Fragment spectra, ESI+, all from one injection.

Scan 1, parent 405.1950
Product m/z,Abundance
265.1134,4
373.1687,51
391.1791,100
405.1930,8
Unassigned. Retention time: 763 s. CE 32.

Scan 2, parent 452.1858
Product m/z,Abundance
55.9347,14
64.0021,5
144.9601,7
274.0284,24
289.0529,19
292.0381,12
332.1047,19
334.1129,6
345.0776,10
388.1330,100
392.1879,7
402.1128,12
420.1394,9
No confident match or formula. Retention time: 764 s. CE 32.

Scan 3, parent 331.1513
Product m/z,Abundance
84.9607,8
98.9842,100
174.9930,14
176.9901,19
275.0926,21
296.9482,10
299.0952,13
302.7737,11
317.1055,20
No confident match or formula. Retention time: 773 s. CE 32.

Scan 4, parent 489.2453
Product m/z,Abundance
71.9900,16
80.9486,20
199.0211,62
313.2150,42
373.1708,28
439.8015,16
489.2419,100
Unknown. Retention time: 778 s. CE 32.

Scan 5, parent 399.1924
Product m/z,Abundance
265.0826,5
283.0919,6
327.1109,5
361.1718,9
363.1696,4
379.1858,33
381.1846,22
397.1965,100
Unknown. Retention time: 781 s. CE 32.

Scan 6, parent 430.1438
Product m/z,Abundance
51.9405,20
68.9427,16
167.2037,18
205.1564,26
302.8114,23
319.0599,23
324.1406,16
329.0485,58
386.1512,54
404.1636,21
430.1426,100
No confident match or formula. Retention time: 782 s. CE 32.

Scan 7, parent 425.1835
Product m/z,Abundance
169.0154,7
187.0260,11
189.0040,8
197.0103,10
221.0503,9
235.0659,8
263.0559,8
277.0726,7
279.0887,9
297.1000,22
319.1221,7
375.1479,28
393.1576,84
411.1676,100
Not annotated. Retention time: 788 s. CE 32.

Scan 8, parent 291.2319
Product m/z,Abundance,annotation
71.0857,11,C5H11+
93.0699,4,C7H9+
99.0805,15,C6H11O+
119.0858,5,C9H11+
121.0648,3,C8H9O+
159.1169,22,C12H15+
175.1480,4,C13H19+
177.1272,4,C12H17O+
205.1591,4,C14H21O+ (loss of C5H10O)
209.1535,3,C13H21O2+ (loss of C6H10)
221.1532,5,C14H21O2+ (loss of C5H10)
235.1697,5,C15H23O2+ (loss of C4H8)
273.2223,8,C19H29O+ (loss of H2O)
291.2320,100,precursor
Composition C19H31O2+; not identified further. Confidence 1.00. Retention time: 789 s. CE 32.

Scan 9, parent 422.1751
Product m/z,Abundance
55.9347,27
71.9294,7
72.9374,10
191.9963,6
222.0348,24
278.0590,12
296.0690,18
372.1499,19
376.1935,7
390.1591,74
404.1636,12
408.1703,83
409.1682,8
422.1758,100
No confident match or formula. Retention time: 789 s. CE 32.

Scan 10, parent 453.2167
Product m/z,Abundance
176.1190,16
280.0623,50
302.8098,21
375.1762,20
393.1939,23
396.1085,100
No confident match or formula. Retention time: 792 s. CE 32.

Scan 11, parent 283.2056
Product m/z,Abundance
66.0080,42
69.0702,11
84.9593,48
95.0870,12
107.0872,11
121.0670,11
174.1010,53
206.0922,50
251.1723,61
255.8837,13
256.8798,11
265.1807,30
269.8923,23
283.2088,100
Unassigned. Retention time: 792 s. CE 32.

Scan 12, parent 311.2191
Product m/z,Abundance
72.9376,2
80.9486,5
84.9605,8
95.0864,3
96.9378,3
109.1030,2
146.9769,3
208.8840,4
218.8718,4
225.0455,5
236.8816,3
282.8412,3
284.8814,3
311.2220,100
Not annotated. Retention time: 794 s. CE 32.

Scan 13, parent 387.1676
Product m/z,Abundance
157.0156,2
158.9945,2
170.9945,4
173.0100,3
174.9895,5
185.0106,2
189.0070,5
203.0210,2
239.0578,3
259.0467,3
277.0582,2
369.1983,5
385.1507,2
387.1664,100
No confident match or formula. Retention time: 799 s. CE 32.

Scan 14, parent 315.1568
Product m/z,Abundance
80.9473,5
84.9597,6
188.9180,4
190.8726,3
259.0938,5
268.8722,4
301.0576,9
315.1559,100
No confident match or formula. Retention time: 808 s. CE 32.

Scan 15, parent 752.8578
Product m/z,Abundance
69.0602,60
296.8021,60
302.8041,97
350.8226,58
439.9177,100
Not annotated. Retention time: 824 s. CE 32.

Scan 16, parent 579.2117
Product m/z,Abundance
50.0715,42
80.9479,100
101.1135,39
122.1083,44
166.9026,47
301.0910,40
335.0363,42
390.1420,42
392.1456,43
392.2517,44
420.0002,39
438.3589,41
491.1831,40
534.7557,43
Unknown. Retention time: 826 s. CE 32.

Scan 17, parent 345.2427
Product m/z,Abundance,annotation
71.0860,10,C5H11+
83.0860,11,C6H11+
99.0804,13,C6H11O+
119.0863,11,C9H11+
185.1319,10,C14H17+
195.1173,14,
213.1276,19,C15H17O+
215.1430,11,C15H19O+
229.1591,12,C16H21O+
247.1696,9,C16H23O2+ (loss of C6H10O)
296.9541,14,
309.2213,21,C22H29O+ (loss of 2 H2O)
327.2324,48,C22H31O2+ (loss of H2O)
345.2443,100,precursor
Composition C22H33O3+; not identified further. Confidence 1.00. Retention time: 827 s. CE 32.

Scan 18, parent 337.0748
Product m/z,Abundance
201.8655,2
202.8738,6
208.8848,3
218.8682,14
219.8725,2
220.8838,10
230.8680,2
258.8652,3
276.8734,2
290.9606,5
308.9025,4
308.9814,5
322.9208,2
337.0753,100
No confident match or formula. Retention time: 836 s. CE 32.

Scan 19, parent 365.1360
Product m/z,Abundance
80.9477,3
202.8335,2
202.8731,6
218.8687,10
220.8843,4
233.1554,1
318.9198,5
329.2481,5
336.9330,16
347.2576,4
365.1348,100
No annotation. Retention time: 839 s. CE 32.

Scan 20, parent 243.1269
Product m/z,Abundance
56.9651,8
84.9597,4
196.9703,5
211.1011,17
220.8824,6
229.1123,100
No annotation. Retention time: 841 s. CE 32.

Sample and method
Organism: Homo sapiens
Acquired on: Thermo Q Exactive HF-X Orbitrap
Clinical group: low semen quality
Material: seminal plasma
Birth outcome: Not-live birth
Run details: chromatography: Reversed phase; Acquity UPLC HSS T3 C18 (100 x 2.1mm, 1.8um); seminal quality: LSQ
Dataset: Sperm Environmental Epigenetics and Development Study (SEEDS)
